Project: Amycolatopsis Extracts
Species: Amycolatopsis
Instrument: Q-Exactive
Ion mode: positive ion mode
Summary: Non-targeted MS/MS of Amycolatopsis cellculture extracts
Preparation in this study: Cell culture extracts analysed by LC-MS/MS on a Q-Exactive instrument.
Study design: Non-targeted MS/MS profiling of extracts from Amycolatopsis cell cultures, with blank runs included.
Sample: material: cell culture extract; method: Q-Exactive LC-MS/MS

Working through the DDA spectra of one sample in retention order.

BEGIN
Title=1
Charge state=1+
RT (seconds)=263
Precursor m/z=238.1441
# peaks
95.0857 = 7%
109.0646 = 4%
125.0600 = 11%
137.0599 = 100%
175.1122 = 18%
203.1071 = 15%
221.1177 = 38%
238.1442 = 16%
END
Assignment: The ion is C13H20NO3+.
Peak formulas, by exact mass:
  238.1442: precursor
  221.1177: C13H17O3+ loss of NH3
  203.1071: C13H15O2+ loss of H2O + NH3
  175.1122: C12H15O+ loss of CH5NO2
  137.0599: C8H9O2+
  125.0600: C7H9O2+
  109.0646: C7H9O+
  95.0857: C7H11+

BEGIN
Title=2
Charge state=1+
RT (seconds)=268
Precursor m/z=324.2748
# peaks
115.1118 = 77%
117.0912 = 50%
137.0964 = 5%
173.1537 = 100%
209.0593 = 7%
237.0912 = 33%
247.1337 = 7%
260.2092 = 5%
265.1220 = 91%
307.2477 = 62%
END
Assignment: Likely formula C16H34O5 ([M+NH4]+, ion C16H38NO5+).
Peak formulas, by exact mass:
  307.2477: C16H35O5+ loss of NH3
  173.1537: C10H21O2+
  137.0964: C9H13O+
  117.0912: C6H13O2+
  115.1118: C7H15O+
Ranked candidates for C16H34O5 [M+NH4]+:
  CCCCOCC(C)OCC(C)OCC(C)OCC(C)O (0.45)
  3-[3-[3-(3-butoxypropoxy)propoxy]propoxy]propan-1-ol, CCCCOCCCOCCCOCCCOCCCO (0.16)
  2-[2-[2-(2-butoxypropoxy)propoxy]propoxy]propan-1-ol, CCCCOC(C)COC(C)COC(C)COC(C)CO (0.04)
  something else (0.35)

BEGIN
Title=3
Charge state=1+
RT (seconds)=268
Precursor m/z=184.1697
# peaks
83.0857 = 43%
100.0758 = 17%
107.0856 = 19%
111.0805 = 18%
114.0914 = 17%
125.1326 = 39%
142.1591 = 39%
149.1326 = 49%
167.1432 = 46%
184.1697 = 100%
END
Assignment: The ion is C11H22NO+.
Peak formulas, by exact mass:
  184.1697: precursor
  167.1432: C11H19O+ loss of NH3
  149.1326: C11H17+ loss of H2O + NH3
  142.1591: C9H20N+ loss of C2H2O
  125.1326: C9H17+ loss of C2H5NO
  114.0914: C6H12NO+ loss of C5H10
  111.0805: C7H11O+ loss of C4H11N
  107.0856: C8H11+ loss of C3H11NO
  100.0758: C5H10NO+ loss of C6H12
  83.0857: C6H11+
Ranked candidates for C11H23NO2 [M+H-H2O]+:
  3-hydroxyundecanamide, CCCCCCCCC(O)CC(N)=O (0.05)
  something else (0.95)

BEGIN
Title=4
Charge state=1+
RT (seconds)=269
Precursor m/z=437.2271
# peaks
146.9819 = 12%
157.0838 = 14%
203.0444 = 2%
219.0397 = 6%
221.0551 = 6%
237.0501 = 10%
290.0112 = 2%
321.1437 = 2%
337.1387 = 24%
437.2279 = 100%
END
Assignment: Likely formula C18H39O8P ([M+Na]+, ion C18H39NaO8P+). Likely class: Organic phosphoric acids and derivatives.
Peak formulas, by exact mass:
  437.2279: precursor
  337.1387: C12H27NaO7P+
  321.1437: C12H27NaO6P+
  237.0501: C6H15NaO6P+
  221.0551: C6H15NaO5P+
  219.0397: C6H13NaO5P+
  203.0444: C6H13NaO4P+
  157.0838: C6H14NaO3+
  146.9819: C2H5NaO4P+
Ranked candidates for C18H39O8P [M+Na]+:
  bis(2-butoxyethyl) 2-(4-hydroxybutoxy)ethyl phosphate, CCCCOCCOP(=O)(OCCOCCCC)OCCOCCCCO (0.36)
  bis(2-butoxyethyl) 2-(3-hydroxybutoxy)ethyl phosphate, CCCCOCCOP(=O)(OCCOCCCC)OCCOCCC(C)O (0.25)
  bis(2-butoxyethyl) 2-(2-hydroxybutoxy)ethyl phosphate, CCCCOCCOP(=O)(OCCOCCCC)OCCOCC(O)CC (in silico) (0.04)
  something else (0.35)

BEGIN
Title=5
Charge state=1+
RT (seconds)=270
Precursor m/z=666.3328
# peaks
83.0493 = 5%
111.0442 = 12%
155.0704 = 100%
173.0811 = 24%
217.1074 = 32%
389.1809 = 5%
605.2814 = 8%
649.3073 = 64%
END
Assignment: Likely formula C30H48O15 ([M+NH4]+, ion C30H52NO15+). Likely class: Carboxylic acids and derivatives.
Peak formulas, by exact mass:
  649.3073: C30H49O15+ loss of NH3
  605.2814: C28H45O14+ loss of C2H7NO
  389.1809: C18H29O9+
  217.1074: C10H17O5+
  173.0811: C8H13O4+
  155.0704: C8H11O3+
  111.0442: C6H7O2+
  83.0493: C5H7O+
Ranked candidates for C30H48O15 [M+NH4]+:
  O=C1CCCCC(=O)OCCOCCOC(=O)CCCCC(=O)OCCOCCOC(=O)CCCCC(=O)OCCOCCO1 (in silico) (0.21)
  something else (0.79)

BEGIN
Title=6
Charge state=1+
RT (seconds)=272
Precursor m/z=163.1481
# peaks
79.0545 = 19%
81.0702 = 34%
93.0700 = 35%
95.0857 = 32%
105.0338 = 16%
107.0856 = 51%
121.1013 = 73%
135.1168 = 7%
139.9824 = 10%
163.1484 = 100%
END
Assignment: The ion is C12H19+.
Peak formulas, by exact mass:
  163.1484: precursor
  135.1168: C10H15+ loss of C2H4
  121.1013: C9H13+ loss of C3H6
  107.0856: C8H11+ loss of C4H8
  95.0857: C7H11+ loss of C5H8
  93.0700: C7H9+ loss of C5H10
  81.0702: C6H9+ loss of C6H10
  79.0545: C6H7+ loss of C6H12

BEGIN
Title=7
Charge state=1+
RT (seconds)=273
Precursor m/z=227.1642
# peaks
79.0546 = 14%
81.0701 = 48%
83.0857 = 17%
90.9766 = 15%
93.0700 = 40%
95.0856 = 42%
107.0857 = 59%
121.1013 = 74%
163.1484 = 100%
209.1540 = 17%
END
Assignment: The ion is C13H23O3+.
Peak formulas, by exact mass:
  209.1540: C13H21O2+ loss of H2O
  163.1484: C12H19+ loss of CH2O2 + H2O
  121.1013: C9H13+
  107.0857: C8H11+
  95.0856: C7H11+
  93.0700: C7H9+
  83.0857: C6H11+
  81.0701: C6H9+
  79.0546: C6H7+

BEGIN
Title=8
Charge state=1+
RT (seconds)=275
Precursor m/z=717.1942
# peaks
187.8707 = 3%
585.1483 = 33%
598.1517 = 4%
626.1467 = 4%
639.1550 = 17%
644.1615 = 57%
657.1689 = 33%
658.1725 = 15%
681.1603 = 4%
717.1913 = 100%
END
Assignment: Unknown.
